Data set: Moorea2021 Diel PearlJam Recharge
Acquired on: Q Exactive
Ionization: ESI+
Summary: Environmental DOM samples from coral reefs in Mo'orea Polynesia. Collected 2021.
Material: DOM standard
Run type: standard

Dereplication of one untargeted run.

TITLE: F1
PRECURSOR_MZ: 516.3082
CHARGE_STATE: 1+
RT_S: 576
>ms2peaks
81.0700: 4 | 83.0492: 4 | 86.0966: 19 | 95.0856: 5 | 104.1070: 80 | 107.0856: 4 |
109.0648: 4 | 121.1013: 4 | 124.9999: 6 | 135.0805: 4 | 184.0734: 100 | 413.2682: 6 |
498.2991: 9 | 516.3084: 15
Level 3: LPC 18:4 | C26H46NO7P | [M+H]+.

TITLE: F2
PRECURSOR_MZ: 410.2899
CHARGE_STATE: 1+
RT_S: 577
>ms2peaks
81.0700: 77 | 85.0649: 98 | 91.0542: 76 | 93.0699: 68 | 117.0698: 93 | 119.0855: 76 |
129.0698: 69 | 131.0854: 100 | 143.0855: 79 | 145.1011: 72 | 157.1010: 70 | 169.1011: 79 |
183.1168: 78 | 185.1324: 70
Ion formula C23H40NO5+; adduct and structure open.

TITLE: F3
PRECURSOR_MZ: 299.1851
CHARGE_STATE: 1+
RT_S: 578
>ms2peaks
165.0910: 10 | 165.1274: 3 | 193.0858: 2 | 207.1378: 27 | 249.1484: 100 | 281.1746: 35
Ion formula C16H27O5+; adduct and structure open.

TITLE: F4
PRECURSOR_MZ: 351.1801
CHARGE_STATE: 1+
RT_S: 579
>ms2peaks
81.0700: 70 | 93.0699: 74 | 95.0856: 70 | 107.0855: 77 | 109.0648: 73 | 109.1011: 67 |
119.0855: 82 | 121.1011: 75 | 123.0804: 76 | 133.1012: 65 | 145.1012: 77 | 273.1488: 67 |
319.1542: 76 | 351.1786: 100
Ion formula C19H27O6+; adduct and structure open.

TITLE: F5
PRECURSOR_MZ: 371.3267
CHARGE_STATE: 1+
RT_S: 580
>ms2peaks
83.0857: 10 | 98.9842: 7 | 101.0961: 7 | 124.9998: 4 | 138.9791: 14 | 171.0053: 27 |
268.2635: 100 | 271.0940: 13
Ion formula C21H43N2O3+; adduct and structure open.
